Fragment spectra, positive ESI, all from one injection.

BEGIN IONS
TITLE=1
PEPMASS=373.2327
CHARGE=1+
55.0545 26 C4H7+
61.0398 41
67.0543 19 C5H7+
69.0699 33 C5H9+
72.0443 13 C3H6NO+
81.0698 37 C6H9+
83.0490 22 C5H7O+
83.0854 42 C6H11+
85.0647 13 C5H9O+
93.0698 26 C7H9+
95.0854 39 C7H11+
97.0647 18 C6H9O+
97.1011 25 C7H13+
100.0757 19 C5H10NO+
101.0596 59 C5H9O2+
107.0854 24 C8H11+
109.1011 27 C8H13+
111.0440 100 C6H7O2+
111.0803 19 C7H11O+
121.1010 23 C9H13+
125.0959 26 C8H13O+
128.0704 87 C6H10NO2+
129.0544 67 C6H9O3+
135.1167 15 C10H15+
147.0649 41 C6H11O4+
149.1322 44 C11H17+
163.1479 13 C12H19+
167.1064 13 C10H15O2+
167.1428 39 C11H19O+
173.0807 19 C8H13O4+
181.1585 15 C12H21O+
184.1694 35 C11H22NO+
185.1534 31 C11H21O2+
227.1775 28
312.2168 41 C17H30NO4+
355.2220 55 C18H31N2O5+
END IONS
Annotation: Tentative composition C18H33N2O6+. Observed at 5.2 min.

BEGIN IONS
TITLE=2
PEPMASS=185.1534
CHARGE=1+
55.0545 29 C4H7+
57.0337 12 C3H5O+
57.0701 26 C4H9+
67.0543 21 C5H7+
69.0699 77 C5H9+
71.0491 23 C4H7O+
71.0854 13 C5H11+
79.0541 15 C6H7+
81.0698 38 C6H9+
83.0490 14 C5H7O+
83.0854 81 C6H11+
85.0647 23 C5H9O+
93.0698 51 C7H9+
95.0854 32 C7H11+
97.0647 41 C6H9O+
97.1011 28 C7H13+
98.0600 11
101.0596 10 C5H9O2+
107.0854 50 C8H11+
109.0648 10
109.1010 20 C8H13+
111.0439 17
111.0803 28 C7H11O+
121.0644 10
121.1010 52 C9H13+
123.1165 11 C9H15+
125.0595 26
125.0959 31 C8H13O+
139.0753 13
139.1117 22 C9H15O+
144.0652 17
149.0960 19
149.1323 100 C11H17+
153.0544 47
167.1066 28
167.1427 40 C11H19O+
END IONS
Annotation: Ion formula C11H21O2+; adduct and structure open. Co-elutes with scan 1, which gives this ion as a fragment: possibly formed in the source. Observed at 5.2 min.

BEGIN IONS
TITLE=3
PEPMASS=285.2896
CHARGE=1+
55.0545 4
57.0701 2
69.0699 4
81.0698 4
83.0854 6 C6H11+
86.0963 2
95.0854 4
97.1011 3
101.0596 17
109.1011 3
111.0439 4
121.1010 2
129.0544 4
147.0650 3
183.1742 2
240.2319 100 C15H30NO+
241.2352 10
249.1847 2
267.1955 8
285.2896 72 C17H37N2O+ precursor
END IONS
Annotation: Likely formula C17H36N2O ([M+H]+, ion C17H37N2O+). Observed at 5.2 min.
Candidates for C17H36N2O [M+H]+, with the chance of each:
N-[3-(Dimethylamino)propyl]dodecanamide, CCCCCCCCCCCC(=O)NCCCN(C)C 0.14
N-[2-(dimethylamino)ethyl]tridecanamide, CCCCCCCCCCCCC(=O)NCCN(C)C 0.12
N-[3-(ethylamino)propyl]dodecanamide, CCCCCCCCCCCC(=O)NCCCNCC 0.07
other 0.67

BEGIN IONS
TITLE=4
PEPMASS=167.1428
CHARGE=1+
55.0545 10 C4H7+
57.0337 5 C3H5O+
57.0701 4 C4H9+
67.0543 14 C5H7+
69.0699 29 C5H9+
71.0491 9 C4H7O+
79.0542 10 C6H7+
81.0698 27 C6H9+
83.0490 5 C5H7O+
83.0854 40 C6H11+
84.9596 23
85.0647 12 C5H9O+
93.0698 26 C7H9+
95.0855 12 C7H11+
97.0647 14 C6H9O+
97.1009 7 C7H13+
102.9701 7
107.0854 44 C8H11+
109.0647 14 C7H9O+
109.1011 10 C8H13+
111.0804 15 C7H11O+
120.9809 4
121.0648 5
121.1010 23 C9H13+
123.1165 5 C9H15+
125.0597 6
125.0961 11 C8H13O+
127.0387 8
131.0855 5
139.0758 5
149.0232 14
149.0600 6
149.0960 13
149.1323 72 C11H17+
150.1357 7
167.1428 100 C11H19O+ precursor
END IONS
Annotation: Ion formula C11H19O+; adduct and structure open. May be an in-source fragment of scan 1. Observed at 5.2 min.

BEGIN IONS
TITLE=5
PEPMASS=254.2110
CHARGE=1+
55.0545 12 C4H7+
57.0702 32 C4H9+
67.0543 23 C5H7+
69.0699 43 C5H9+
71.0856 16 C5H11+
81.0699 32 C6H9+
83.0855 31 C6H11+
85.0647 11 C5H9O+
85.1011 9 C6H13+
93.0698 17 C7H9+
95.0855 46 C7H11+
97.0648 14 C6H9O+
97.1012 23 C7H13+
101.0597 13 C5H9O2+
107.0855 20 C8H11+
109.1012 33 C8H13+
111.0804 12 C7H11O+
111.1168 10 C8H15+
113.0597 15 C6H9O2+
121.1011 30 C9H13+
123.1168 10 C9H15+
125.0960 9 C8H13O+
127.1117 12 C8H15O+
135.1168 24 C10H15+
138.1276 9 C9H16N+
139.1118 9 C9H15O+
152.1431 11 C10H18N+
177.1637 37 C13H21+
191.1794 14 C14H23+
195.1743 33 C13H23O+
208.2058 28 C14H26N+
209.1898 8 C14H25O+
213.1848 14 C13H25O2+
226.2162 8 C14H28NO+
237.1846 16 C15H25O2+
254.2112 100 C15H28NO2+ precursor
END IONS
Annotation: Ion formula C15H28NO2+; adduct and structure open. Observed at 5.2 min.

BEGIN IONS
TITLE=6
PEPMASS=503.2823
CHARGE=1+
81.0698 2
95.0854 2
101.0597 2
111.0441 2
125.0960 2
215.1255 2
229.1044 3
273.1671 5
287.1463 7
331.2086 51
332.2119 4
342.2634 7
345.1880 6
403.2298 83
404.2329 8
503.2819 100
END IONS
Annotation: No annotation. Observed at 5.3 min.

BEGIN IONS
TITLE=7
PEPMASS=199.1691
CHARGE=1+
55.0545 30 C4H7+
57.0701 28 C4H9+
67.0543 12 C5H7+
69.0699 46 C5H9+
71.0491 10 C4H7O+
71.0855 21 C5H11+
74.0964 11
79.0542 8 C6H7+
81.0698 48 C6H9+
83.0490 7 C5H7O+
83.0854 78 C6H11+
85.0647 11 C5H9O+
85.1011 11 C6H13+
93.0698 25 C7H9+
95.0854 32 C7H11+
97.0647 30 C6H9O+
97.1011 58 C7H13+
107.0854 48 C8H11+
109.1011 14 C8H13+
111.0803 24 C7H11O+
111.1167 7 C8H15+
115.0753 8 C6H11O2+
121.1011 35 C9H13+
123.1167 11 C9H15+
125.0024 18
125.0960 22 C8H13O+
128.9506 10
135.0805 6
135.1166 16 C10H15+
139.1116 13 C9H15O+
146.9612 10
158.0027 10
158.1538 20
163.1479 100 C12H19+
176.0133 10
181.1584 39 C12H21O+
END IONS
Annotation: Ion formula C12H23O2+; adduct and structure open. Observed at 5.3 min.

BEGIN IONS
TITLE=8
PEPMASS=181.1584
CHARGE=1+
55.0545 20 C4H7+
57.0337 6 C3H5O+
57.0701 7 C4H9+
67.0543 16 C5H7+
69.0699 22 C5H9+
71.0491 10 C4H7O+
79.0542 8 C6H7+
81.0698 45 C6H9+
83.0490 7 C5H7O+
83.0854 42 C6H11+
85.0647 10 C5H9O+
93.0698 22 C7H9+
95.0490 8 C6H7O+
95.0854 30 C7H11+
97.0648 13 C6H9O+
97.1011 30 C7H13+
99.0440 5
99.0802 5 C6H11O+
107.0854 33 C8H11+
109.1011 13 C8H13+
111.0804 13 C7H11O+
121.0648 5
121.1010 42 C9H13+
123.0803 6 C8H11O+
123.1166 8 C9H15+
125.0960 9 C8H13O+
135.0803 9
135.1166 14 C10H15+
139.1117 6 C9H15O+
139.9883 5
140.0683 10
163.0750 7
163.1115 7
163.1479 86 C12H19+
164.1512 7
181.1585 100 C12H21O+ precursor
END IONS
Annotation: Ion formula C12H21O+; adduct and structure open. Observed at 5.4 min.

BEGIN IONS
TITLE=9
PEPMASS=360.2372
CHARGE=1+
55.0545 6 C4H7+
69.0699 9 C5H9+
81.0698 16 C6H9+
83.0854 10 C6H11+
91.0542 7 C7H7+
93.0698 6 C7H9+
95.0854 24 C7H11+
97.0648 5 C6H9O+
97.1011 7 C7H13+
101.0597 13 C5H9O2+
105.0698 8 C8H9+
107.0855 8 C8H11+
109.1011 6 C8H13+
111.0440 17 C6H7O2+
115.0865 9
119.0854 14 C9H11+
121.1011 10 C9H13+
123.0803 5 C8H11O+
129.0545 11 C6H9O3+
133.1012 10 C10H13+
135.1167 11 C10H15+
137.0596 8 C8H9O2+
137.1324 12 C10H17+
147.0650 6 C6H11O4+
161.1323 68 C12H17+
162.1356 5
173.0812 6 C8H13O4+
179.1429 100 C12H19O+
180.1463 7
197.1535 50 C12H21O2+
215.1639 65 C12H23O3+
225.1846 6 C14H25O2+
226.2164 7 C14H28NO+
307.1900 12 C18H27O4+
325.2005 21 C18H29O5+
343.2112 31 C18H31O6+
END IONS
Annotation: Likely formula C18H30O6 ([M+NH4]+, ion C18H34NO6+). Observed at 5.4 min.

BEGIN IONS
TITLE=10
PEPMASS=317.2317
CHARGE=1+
55.0545 21 C4H7+
57.0701 10 C4H9+
67.0543 20 C5H7+
69.0699 68 C5H9+
81.0698 31 C6H9+
83.0854 100 C6H11+
93.0698 17 C7H9+
95.0854 27 C7H11+
97.0647 16 C6H9O+
97.1011 33 C7H13+
101.0232 15
101.0596 16 C5H9O2+
107.0854 23 C8H11+
109.1011 18 C8H13+
111.0803 53 C7H11O+
111.1167 10 C8H15+
113.0596 10 C6H9O2+
121.1010 21 C9H13+
123.1167 13 C9H15+
125.0959 31 C8H13O+
129.0908 57 C7H13O2+
135.1167 31 C10H15+
139.1116 19 C9H15O+
143.1065 11 C8H15O2+
153.1272 33 C10H17O+
157.0857 11
163.1479 44 C12H19+
171.1376 18 C10H19O2+
175.0963 46
181.1585 41 C12H21O+
189.1120 20
199.1691 19 C12H23O2+
263.2004 27 C17H27O2+
281.2107 74 C17H29O3+
283.1899 12
299.2216 24 C17H31O4+
END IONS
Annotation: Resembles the [M+H]+ spectrum of 16-hydroxypalmitic acid (O=C(O)CCCCCCCCCCCCCCCO, m/z 273.2424); the precursor differs by +CO2. So [M+H]+ of C17H32O5. Reads as a carboxyl group added. The scaffold is a hypothesis. Observed at 5.4 min.

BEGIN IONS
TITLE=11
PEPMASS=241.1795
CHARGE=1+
55.0545 10 C4H7+
57.0701 46 C4H9+
67.0543 22 C5H7+
69.0699 17 C5H9+
71.0491 12 C4H7O+
71.0855 47 C5H11+
79.0542 7 C6H7+
81.0698 48 C6H9+
83.0855 20 C6H11+
93.0698 13 C7H9+
95.0855 39 C7H11+
97.0647 9 C6H9O+
97.1011 17 C7H13+
98.0600 11
99.0439 7 C5H7O2+
107.0854 15 C8H11+
109.1011 22 C8H13+
111.0439 7 C6H7O2+
111.0803 7 C7H11O+
121.1011 24 C9H13+
123.1167 23 C9H15+
135.1166 11 C10H15+
139.1115 8 C9H15O+
141.1272 55 C9H17O+
163.1479 16 C12H19+
177.1636 13 C13H21+
179.1791 10 C13H23+
181.1585 51 C12H21O+
187.1482 8 C14H19+
189.1638 8
199.1691 8 C12H23O2+
200.2008 18
200.2371 30
207.1741 9
223.1688 23 C14H23O2+
241.1792 100 C14H25O3+ precursor
END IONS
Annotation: Ion formula C14H25O3+; adduct and structure open. Observed at 5.4 min.
Candidates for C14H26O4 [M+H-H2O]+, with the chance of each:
CCCCCCCCC(=O)CCC(O)CC(=O)O (in silico) 0.09
6-hydroxy-4-oxotetradecanoic acid, CCCCCCCCC(O)CC(=O)CCC(=O)O 0.04
other 0.87

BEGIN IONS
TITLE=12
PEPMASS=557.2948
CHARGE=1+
55.0545 28 C4H7+
59.0493 10 C3H7O+
67.0543 15 C5H7+
69.0699 24 C5H9+
79.0541 13 C6H7+
83.0854 90 C6H11+
93.0698 11 C7H9+
97.0647 11 C6H9O+
97.1011 67 C7H13+
107.0854 21 C8H11+
111.0803 48 C7H11O+
115.0752 12 C6H11O2+
125.0597 14 C7H9O2+
125.0959 95 C8H13O+
129.0908 10 C7H13O2+
135.0803 9 C9H11O+
139.0752 40 C8H11O2+
143.0701 29 C7H11O3+
153.0908 34 C9H13O2+
157.0857 28 C8H13O3+
171.1013 16 C9H15O3+
175.0963 78 C8H15O4+
189.1119 97 C9H17O4+
199.0963 13 C10H15O4+
213.1118 64 C11H17O4+
227.1274 100 C12H19O4+
231.1218 19 C11H19O5+
245.1379 27 C12H21O5+
351.1795 14 C19H27O6+
365.1952 11 C20H29O6+
369.1901 34 C19H29O7+
383.2057 35 C20H31O7+
397.2216 15 C21H33O7+
521.2737 17 C28H41O9+
539.2844 26 C28H43O10+
557.2948 51 C28H45O11+ precursor
END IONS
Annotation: Ion formula C28H45O11+; adduct and structure open. Observed at 5.4 min.

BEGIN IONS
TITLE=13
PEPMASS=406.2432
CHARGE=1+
55.0545 17 C4H7+
67.0542 9 C5H7+
69.0699 23 C5H9+
81.0698 19 C6H9+
83.0489 14 C5H7O+
83.0854 15 C6H11+
93.0697 13 C7H9+
95.0854 19 C7H11+
97.0646 16 C6H9O+
97.1010 9 C7H13+
99.0437 7 C5H7O2+
101.0596 71 C5H9O2+
107.0854 17 C8H11+
109.1011 14 C8H13+
111.0439 99 C6H7O2+
111.0803 10 C7H11O+
115.0755 8 C6H11O2+
119.0855 7 C9H11+
121.0395 66
121.1011 10 C9H13+
125.0960 9 C8H13O+
129.0544 100 C6H9O3+
133.1012 6 C10H13+
135.1167 40 C10H15+
139.0499 8
143.0702 10 C7H11O3+
147.0650 79 C6H11O4+
149.1324 7 C11H17+
153.1271 70 C10H17O+
171.1376 76 C10H19O2+
189.1121 7 C9H17O4+
281.1743 31 C16H25O4+
299.1848 58 C16H27O5+
317.1953 28 C16H29O6+
371.2032 12
389.2427 58
END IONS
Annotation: Likely formula C19H32O8 ([M+NH4]+, ion C19H36NO8+). Observed at 5.4 min.

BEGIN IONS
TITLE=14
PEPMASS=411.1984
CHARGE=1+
55.0545 3
59.0493 3
67.0542 4 C5H7+
69.0699 5 C5H9+
70.0650 2
71.0491 3
71.0856 2
81.0698 8 C6H9+
83.0854 5 C6H11+
93.0698 5 C7H9+
95.0854 7 C7H11+
97.0645 3
97.1011 4
99.0440 4 C5H7O2+
101.0596 11 C5H9O2+
107.0853 5 C8H11+
109.1011 6 C8H13+
111.0441 3
111.0804 3
119.0855 2
121.1011 4 C9H13+
123.0803 3
123.1168 2
125.0959 5 C8H13O+
135.1166 3
171.1377 5 C10H19O2+
172.1413 3
205.1223 4
223.1322 4 C13H19O3+
321.1667 7 C16H26NaO5+
339.1772 100 C16H28NaO6+
340.1803 11
349.2345 3
393.2095 5
393.2683 4
411.1976 99 C19H32NaO8+ precursor
END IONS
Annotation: Likely formula C19H32O8 ([M+Na]+, ion C19H32NaO8+). Observed at 5.4 min.

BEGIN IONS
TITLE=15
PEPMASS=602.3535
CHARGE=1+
55.0545 4
59.0494 4
67.0543 4
79.0542 3
81.0698 3
83.0854 6 C6H11+
93.0698 3
95.0854 2
97.1011 15 C7H13+
107.0854 12 C8H11+
109.1011 3
111.0803 3
124.1120 4
125.0960 26 C8H13O+
135.0803 11 C9H11O+
142.1225 8 C8H16NO+
152.1066 4
153.0908 14 C9H13O2+
170.1174 100 C9H16NO2+
171.1014 5 C9H15O3+
171.1205 4
184.1331 4 C10H18NO2+
188.1280 7 C9H18NO3+
189.1120 21 C9H17O4+
198.1488 3
213.1117 4
227.1275 46 C12H19O4+
228.1308 3
244.1540 3
245.1378 5 C12H21O5+
396.2380 6 C21H34NO6+
397.2212 13 C21H33O7+
414.2485 29 C21H36NO7+
415.2323 10 C21H35O8+
566.3315 7 C30H48NO9+
584.3424 5 C30H50NO10+
END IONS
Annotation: Tentative composition C30H52NO11+. Observed at 5.5 min.

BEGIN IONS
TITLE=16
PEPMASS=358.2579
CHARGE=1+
55.0545 10 C4H7+
69.0699 15 C5H9+
71.0491 11 C4H7O+
81.0698 17 C6H9+
83.0854 14 C6H11+
95.0854 21 C7H11+
97.0647 9 C6H9O+
97.1011 14 C7H13+
100.0756 13 C5H10NO+
101.0597 22 C5H9O2+
106.0498 9 C3H8NO3+
107.0855 8 C8H11+
109.1012 11 C8H13+
111.0439 36 C6H7O2+
114.0912 9 C6H12NO+
115.0865 11
121.1011 14 C9H13+
125.0596 17 C7H9O2+
125.0959 8 C8H13O+
128.0705 41 C6H10NO2+
129.0545 22 C6H9O3+
135.1168 8 C10H15+
142.0862 33 C7H12NO2+
143.0702 13 C7H11O3+
147.0650 14 C6H11O4+
156.1017 11 C8H14NO2+
177.1635 22 C13H21+
195.1743 22 C13H23O+
212.2007 35 C13H26NO+
213.1846 13 C13H25O2+
226.2161 10 C14H28NO+
230.2112 27 C13H28NO2+
254.2476 100 C16H32NO+
255.2510 29
340.2479 53 C19H34NO4+
341.2525 8
END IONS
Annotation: Tentative composition C19H36NO5+. Observed at 5.5 min.

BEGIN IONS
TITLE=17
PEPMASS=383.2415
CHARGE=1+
55.0545 13 C4H7+
67.0543 63 C5H7+
69.0699 11 C5H9+
71.0491 6 C4H7O+
79.0541 9 C6H7+
81.0698 19 C6H9+
83.0854 42 C6H11+
85.0647 5 C5H9O+
91.0541 7 C7H7+
93.0698 14 C7H9+
95.0854 22 C7H11+
97.0648 5 C6H9O+
97.1011 25 C7H13+
107.0854 12 C8H11+
109.1011 100 C8H13+
110.1042 5
111.0439 5 C6H7O2+
111.0803 25 C7H11O+
119.0854 10 C9H11+
121.1011 6 C9H13+
125.0959 32 C8H13O+
135.0802 6 C9H11O+
137.0960 7 C9H13O+
139.0752 11 C8H11O2+
153.0909 9 C9H13O2+
155.1064 10 C9H15O2+
157.0857 15 C8H13O3+
171.1014 6 C9H15O3+
173.1171 31 C9H17O3+
175.0963 34 C8H15O4+
189.1119 33 C9H17O4+
213.1116 9 C11H17O4+
227.1274 13 C12H19O4+
231.1223 13 C11H19O5+
245.1380 21 C12H21O5+
383.2435 43 C21H35O6+ precursor
END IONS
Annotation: The ion is best explained as C21H35O6+. Observed at 5.6 min.

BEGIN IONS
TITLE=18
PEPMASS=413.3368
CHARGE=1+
55.0545 3
57.0701 2
67.0543 4
69.0699 5 C5H9+
71.0491 2
79.0542 2
81.0698 8 C6H9+
83.0854 5 C6H11+
85.0647 2
93.0698 3
95.0854 10 C7H11+
97.0648 3
97.1012 5 C7H13+
101.0597 3
107.0855 3
109.1011 6 C8H13+
111.0441 3
111.0804 2
112.0756 10 C6H10NO+
119.0854 3
121.1010 4
123.0803 6 C8H11O+
123.1166 2
125.0960 5 C8H13O+
133.1010 3
135.1167 3
147.1167 2
161.0960 2
189.1124 4
225.2209 3
227.1270 2
310.2736 100 C19H36NO2+
311.2770 14
377.2319 2
END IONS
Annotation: Tentative composition C23H45N2O4+. Observed at 5.6 min.

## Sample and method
Source given for the study: built environment
Instrument: Q Exactive
Preparation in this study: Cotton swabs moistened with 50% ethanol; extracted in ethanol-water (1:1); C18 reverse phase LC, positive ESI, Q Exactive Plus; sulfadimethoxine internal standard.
This injection: setting: office building; material: metal surface swab; surface location: stair_handrail; extract: 50% ethanol; method: C18 positive ESI Q Exactive Plus
Project: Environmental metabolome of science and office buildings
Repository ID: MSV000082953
